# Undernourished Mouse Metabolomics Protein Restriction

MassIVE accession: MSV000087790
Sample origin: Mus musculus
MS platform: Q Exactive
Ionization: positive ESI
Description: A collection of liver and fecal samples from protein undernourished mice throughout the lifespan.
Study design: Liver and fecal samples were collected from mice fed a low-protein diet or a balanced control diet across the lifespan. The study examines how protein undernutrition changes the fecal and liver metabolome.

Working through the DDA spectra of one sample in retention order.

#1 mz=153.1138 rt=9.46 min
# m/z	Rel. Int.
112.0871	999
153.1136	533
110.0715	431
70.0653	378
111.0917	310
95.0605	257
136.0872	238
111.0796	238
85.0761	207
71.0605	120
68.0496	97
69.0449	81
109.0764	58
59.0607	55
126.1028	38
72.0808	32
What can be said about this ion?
The ion is C7H13N4+.
Annotated peaks: m/z 59.0607 C2H7N2+ (loss of C5H6N2); m/z 68.0496 C4H6N+ (loss of C3H7N3); m/z 69.0449 C3H5N2+ (loss of C4H8N2); m/z 70.0653 C4H8N+ (loss of C3H5N3); m/z 71.0605 C3H7N2+ (loss of C4H6N2); m/z 85.0761 C4H9N2+ (loss of C3H4N2); m/z 95.0605 C5H7N2+ (loss of C2H6N2); m/z 109.0764 C6H9N2+ (loss of CH4N2); m/z 110.0715 C5H8N3+ (loss of C2H5N); m/z 111.0917 C6H11N2+ (loss of CH2N2); m/z 112.0871 C5H10N3+ (loss of C2H3N); m/z 136.0872 C7H10N3+ (loss of NH3); m/z 153.1136 C7H13N4+ precursor

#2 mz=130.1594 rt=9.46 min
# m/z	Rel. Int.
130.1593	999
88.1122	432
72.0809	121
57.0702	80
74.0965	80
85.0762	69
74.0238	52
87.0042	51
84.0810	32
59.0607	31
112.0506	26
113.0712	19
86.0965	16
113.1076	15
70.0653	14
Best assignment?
The ion is C8H20N+. Class: Organonitrogen compounds.
Annotated peaks: m/z 57.0702 C4H9+ (loss of C4H11N); m/z 72.0809 C4H10N+ (loss of C4H10); m/z 74.0965 C4H12N+ (loss of C4H8); m/z 88.1122 C5H14N+ (loss of C3H6); m/z 130.1593 C8H20N+ precursor

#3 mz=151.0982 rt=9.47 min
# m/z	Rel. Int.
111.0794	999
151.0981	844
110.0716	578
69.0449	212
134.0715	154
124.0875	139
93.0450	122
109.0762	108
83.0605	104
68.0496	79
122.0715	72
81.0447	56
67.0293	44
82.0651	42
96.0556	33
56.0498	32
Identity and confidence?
The ion is C7H11N4+.
Annotated peaks: m/z 67.0293 C3H3N2+ (loss of C4H8N2); m/z 68.0496 C4H6N+ (loss of C3H5N3); m/z 69.0449 C3H5N2+ (loss of C4H6N2); m/z 81.0447 C4H5N2+ (loss of C3H6N2); m/z 82.0651 C5H8N+ (loss of C2H3N3); m/z 83.0605 C4H7N2+ (loss of C3H4N2); m/z 93.0450 C5H5N2+ (loss of C2H6N2); m/z 109.0762 C6H9N2+ (loss of CH2N2); m/z 110.0716 C5H8N3+ (loss of C2H3N); m/z 122.0715 C6H8N3+ (loss of CH3N); m/z 124.0875 C6H10N3+ (loss of HCN); m/z 134.0715 C7H8N3+ (loss of NH3); m/z 151.0981 C7H11N4+ precursor

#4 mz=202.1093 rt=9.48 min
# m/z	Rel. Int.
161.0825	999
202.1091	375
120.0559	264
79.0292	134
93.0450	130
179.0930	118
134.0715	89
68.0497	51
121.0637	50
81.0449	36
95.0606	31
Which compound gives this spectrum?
The ion is C10H12N5+.
Annotated peaks: m/z 68.0497 C4H6N+; m/z 79.0292 C4H3N2+; m/z 93.0450 C5H5N2+; m/z 120.0559 C6H6N3+ (loss of C4H6N2); m/z 134.0715 C7H8N3+ (loss of C3H4N2); m/z 161.0825 C8H9N4+ (loss of C2H3N); m/z 202.1091 C10H12N5+ precursor

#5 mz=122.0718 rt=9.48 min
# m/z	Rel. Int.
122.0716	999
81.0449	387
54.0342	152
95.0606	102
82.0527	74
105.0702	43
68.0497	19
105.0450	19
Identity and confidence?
The ion is C6H8N3+.
Annotated peaks: m/z 54.0342 C3H4N+ (loss of C3H4N2); m/z 68.0497 C4H6N+ (loss of C2H2N2); m/z 81.0449 C4H5N2+ (loss of C2H3N); m/z 95.0606 C5H7N2+ (loss of HCN); m/z 105.0450 C6H5N2+ (loss of NH3); m/z 122.0716 C6H8N3+ precursor

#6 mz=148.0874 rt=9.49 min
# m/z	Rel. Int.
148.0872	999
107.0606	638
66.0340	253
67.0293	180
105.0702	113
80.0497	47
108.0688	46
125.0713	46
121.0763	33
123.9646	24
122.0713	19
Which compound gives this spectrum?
The ion is C8H10N3+.
Annotated peaks: m/z 66.0340 C4H4N+ (loss of C4H6N2); m/z 67.0293 C3H3N2+ (loss of C5H7N); m/z 80.0497 C5H6N+ (loss of C3H4N2); m/z 107.0606 C6H7N2+ (loss of C2H3N); m/z 121.0763 C7H9N2+ (loss of HCN); m/z 148.0872 C8H10N3+ precursor

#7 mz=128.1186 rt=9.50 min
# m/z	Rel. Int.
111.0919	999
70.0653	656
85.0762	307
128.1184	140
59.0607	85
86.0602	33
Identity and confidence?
The ion is C6H14N3+.
Annotated peaks: m/z 59.0607 C2H7N2+ (loss of C4H7N); m/z 70.0653 C4H8N+ (loss of C2H6N2); m/z 85.0762 C4H9N2+ (loss of C2H5N); m/z 111.0919 C6H11N2+ (loss of NH3); m/z 128.1184 C6H14N3+ precursor
Ranked candidates for C6H13N3 [M+H]+: 10% 2-(2-methyl-4,5-dihydroimidazol-1-yl)ethanamine, CC1=NCCN1CCN; 90% something else

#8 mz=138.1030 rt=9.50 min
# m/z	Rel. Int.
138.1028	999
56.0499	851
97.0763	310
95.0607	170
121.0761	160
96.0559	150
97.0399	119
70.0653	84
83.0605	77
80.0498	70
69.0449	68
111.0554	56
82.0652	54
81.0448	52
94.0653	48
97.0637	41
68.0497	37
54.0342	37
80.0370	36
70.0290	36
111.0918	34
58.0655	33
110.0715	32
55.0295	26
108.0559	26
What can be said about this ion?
The ion is C7H12N3+.
Annotated peaks: m/z 54.0342 C3H4N+ (loss of C4H8N2); m/z 56.0499 C3H6N+ (loss of C4H6N2); m/z 68.0497 C4H6N+ (loss of C3H6N2); m/z 69.0449 C3H5N2+ (loss of C4H7N); m/z 70.0653 C4H8N+ (loss of C3H4N2); m/z 80.0498 C5H6N+ (loss of C2H6N2); m/z 81.0448 C4H5N2+ (loss of C3H7N); m/z 82.0652 C5H8N+ (loss of C2H4N2); m/z 83.0605 C4H7N2+ (loss of C3H5N); m/z 94.0653 C6H8N+ (loss of CH4N2); m/z 95.0607 C5H7N2+ (loss of C2H5N); m/z 96.0559 C4H6N3+ (loss of C3H6); m/z 97.0763 C5H9N2+ (loss of C2H3N); m/z 121.0761 C7H9N2+ (loss of NH3); m/z 138.1028 C7H12N3+ precursor

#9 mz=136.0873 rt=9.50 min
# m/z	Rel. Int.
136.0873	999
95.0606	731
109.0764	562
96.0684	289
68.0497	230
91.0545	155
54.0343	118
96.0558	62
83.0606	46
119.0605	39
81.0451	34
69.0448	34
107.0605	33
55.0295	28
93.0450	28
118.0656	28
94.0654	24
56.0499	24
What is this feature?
The ion is C7H10N3+.
Annotated peaks: m/z 54.0343 C3H4N+ (loss of C4H6N2); m/z 68.0497 C4H6N+ (loss of C3H4N2); m/z 69.0448 C3H5N2+ (loss of C4H5N); m/z 81.0451 C4H5N2+ (loss of C3H5N); m/z 83.0606 C4H7N2+ (loss of C3H3N); m/z 95.0606 C5H7N2+ (loss of C2H3N); m/z 96.0558 C4H6N3+ (loss of C3H4); m/z 107.0605 C6H7N2+ (loss of CH3N); m/z 109.0764 C6H9N2+ (loss of HCN); m/z 119.0605 C7H7N2+ (loss of NH3); m/z 136.0873 C7H10N3+ precursor

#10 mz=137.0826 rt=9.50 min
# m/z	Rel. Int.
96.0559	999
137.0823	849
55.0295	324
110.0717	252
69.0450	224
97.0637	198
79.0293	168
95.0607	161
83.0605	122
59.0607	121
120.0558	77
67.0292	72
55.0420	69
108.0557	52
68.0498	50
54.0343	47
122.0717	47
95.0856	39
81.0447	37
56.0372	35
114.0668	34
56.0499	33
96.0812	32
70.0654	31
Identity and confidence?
The ion is C6H9N4+.
Annotated peaks: m/z 54.0343 C3H4N+ (loss of C3H5N3); m/z 55.0295 C2H3N2+ (loss of C4H6N2); m/z 59.0607 C2H7N2+ (loss of C4H2N2); m/z 67.0292 C3H3N2+ (loss of C3H6N2); m/z 68.0498 C4H6N+ (loss of C2H3N3); m/z 69.0450 C3H5N2+ (loss of C3H4N2); m/z 79.0293 C4H3N2+ (loss of C2H6N2); m/z 83.0605 C4H7N2+ (loss of C2H2N2); m/z 95.0607 C5H7N2+ (loss of CH2N2); m/z 96.0559 C4H6N3+ (loss of C2H3N); m/z 108.0557 C5H6N3+ (loss of CH3N); m/z 110.0717 C5H8N3+ (loss of HCN); m/z 120.0558 C6H6N3+ (loss of NH3); m/z 137.0823 C6H9N4+ precursor

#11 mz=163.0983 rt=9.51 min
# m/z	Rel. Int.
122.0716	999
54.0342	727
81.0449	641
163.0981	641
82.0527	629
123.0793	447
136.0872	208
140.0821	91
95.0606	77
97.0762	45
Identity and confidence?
The ion is C8H11N4+.
Annotated peaks: m/z 54.0342 C3H4N+; m/z 81.0449 C4H5N2+ (loss of C4H6N2); m/z 95.0606 C5H7N2+ (loss of C3H4N2); m/z 97.0762 C5H9N2+ (loss of C3H2N2); m/z 122.0716 C6H8N3+ (loss of C2H3N); m/z 123.0793 C6H9N3+•; m/z 136.0872 C7H10N3+ (loss of HCN); m/z 163.0981 C8H11N4+ precursor

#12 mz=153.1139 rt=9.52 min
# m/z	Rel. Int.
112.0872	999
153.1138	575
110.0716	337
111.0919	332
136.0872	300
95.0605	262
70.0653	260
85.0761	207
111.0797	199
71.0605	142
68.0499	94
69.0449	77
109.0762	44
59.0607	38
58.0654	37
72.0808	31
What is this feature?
The ion is C7H13N4+.
Annotated peaks: m/z 68.0499 C4H6N+ (loss of C3H7N3); m/z 69.0449 C3H5N2+ (loss of C4H8N2); m/z 70.0653 C4H8N+ (loss of C3H5N3); m/z 71.0605 C3H7N2+ (loss of C4H6N2); m/z 85.0761 C4H9N2+ (loss of C3H4N2); m/z 95.0605 C5H7N2+ (loss of C2H6N2); m/z 109.0762 C6H9N2+ (loss of CH4N2); m/z 110.0716 C5H8N3+ (loss of C2H5N); m/z 111.0919 C6H11N2+ (loss of CH2N2); m/z 112.0872 C5H10N3+ (loss of C2H3N); m/z 136.0872 C7H10N3+ (loss of NH3); m/z 153.1138 C7H13N4+ precursor

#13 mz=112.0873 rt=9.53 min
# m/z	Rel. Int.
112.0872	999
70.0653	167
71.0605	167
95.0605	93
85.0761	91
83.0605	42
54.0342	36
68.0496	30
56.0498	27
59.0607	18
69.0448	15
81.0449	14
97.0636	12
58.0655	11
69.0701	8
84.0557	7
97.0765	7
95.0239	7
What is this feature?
The ion is C5H10N3+.
Annotated peaks: m/z 54.0342 C3H4N+ (loss of C2H6N2); m/z 56.0498 C3H6N+ (loss of C2H4N2); m/z 58.0655 C3H8N+ (loss of C2H2N2); m/z 59.0607 C2H7N2+ (loss of C3H3N); m/z 68.0496 C4H6N+ (loss of CH4N2); m/z 69.0448 C3H5N2+ (loss of C2H5N); m/z 70.0653 C4H8N+ (loss of CH2N2); m/z 71.0605 C3H7N2+ (loss of C2H3N); m/z 81.0449 C4H5N2+ (loss of CH5N); m/z 83.0605 C4H7N2+ (loss of CH3N); m/z 84.0557 C3H6N3+ (loss of C2H4); m/z 85.0761 C4H9N2+ (loss of HCN); m/z 95.0605 C5H7N2+ (loss of NH3); m/z 112.0872 C5H10N3+ precursor

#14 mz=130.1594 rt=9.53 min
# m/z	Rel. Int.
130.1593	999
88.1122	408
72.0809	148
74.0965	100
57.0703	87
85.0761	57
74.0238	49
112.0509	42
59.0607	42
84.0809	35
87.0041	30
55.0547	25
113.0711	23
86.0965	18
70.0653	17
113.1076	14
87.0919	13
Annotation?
The ion is C8H20N+.
Annotated peaks: m/z 55.0547 C4H7+ (loss of C4H13N); m/z 57.0703 C4H9+ (loss of C4H11N); m/z 72.0809 C4H10N+ (loss of C4H10); m/z 74.0965 C4H12N+ (loss of C4H8); m/z 86.0965 C5H12N+ (loss of C3H8); m/z 88.1122 C5H14N+ (loss of C3H6); m/z 130.1593 C8H20N+ precursor

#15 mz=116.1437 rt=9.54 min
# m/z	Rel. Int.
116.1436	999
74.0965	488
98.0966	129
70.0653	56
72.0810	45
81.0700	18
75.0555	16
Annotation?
C7H18N+; most likely C7H17N as [M+H]+. No structure assigned. Class: Organonitrogen compounds.
Annotated peaks: m/z 72.0810 C4H10N+ (loss of C3H8); m/z 74.0965 C4H12N+ (loss of C3H6); m/z 116.1436 C7H18N+ precursor
Ranked candidates for C7H17N [M+H]+: 10% N,N-diethylpropan-2-amine, CCN(CC)C(C)C; 6% CCCN(CC)CC; 84% something else

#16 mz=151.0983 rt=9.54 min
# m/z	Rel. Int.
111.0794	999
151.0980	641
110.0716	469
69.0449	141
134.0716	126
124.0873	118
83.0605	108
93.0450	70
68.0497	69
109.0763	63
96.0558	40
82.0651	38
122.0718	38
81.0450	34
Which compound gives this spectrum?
The ion is C7H11N4+.
Annotated peaks: m/z 68.0497 C4H6N+ (loss of C3H5N3); m/z 69.0449 C3H5N2+ (loss of C4H6N2); m/z 83.0605 C4H7N2+ (loss of C3H4N2); m/z 93.0450 C5H5N2+ (loss of C2H6N2); m/z 96.0558 C4H6N3+ (loss of C3H5N); m/z 109.0763 C6H9N2+ (loss of CH2N2); m/z 110.0716 C5H8N3+ (loss of C2H3N); m/z 124.0873 C6H10N3+ (loss of HCN); m/z 134.0716 C7H8N3+ (loss of NH3); m/z 151.0980 C7H11N4+ precursor

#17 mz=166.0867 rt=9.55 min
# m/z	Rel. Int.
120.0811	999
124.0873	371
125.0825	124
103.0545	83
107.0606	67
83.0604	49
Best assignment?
Phenylalanine, NC(Cc1ccccc1)C(=O)O; C9H11NO2, [M+H]+. No standard was run.
Annotated peaks: m/z 103.0545 C8H7+ (loss of CH5NO2); m/z 120.0811 C8H10N+ phenylalanine immonium
Ranked candidates for C9H11NO2 [M+H]+: 90% Phenylalanine, NC(Cc1ccccc1)C(=O)O; 10% something else

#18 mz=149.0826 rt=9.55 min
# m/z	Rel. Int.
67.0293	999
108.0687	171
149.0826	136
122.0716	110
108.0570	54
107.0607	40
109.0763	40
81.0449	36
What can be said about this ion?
The ion is C7H9N4+.
Annotated peaks: m/z 67.0293 C3H3N2+ (loss of C4H6N2); m/z 107.0607 C6H7N2+ (loss of CH2N2); m/z 108.0687 C6H8N2+•; m/z 109.0763 C6H9N2+ (loss of CN2); m/z 122.0716 C6H8N3+ (loss of HCN); m/z 149.0826 C7H9N4+ precursor
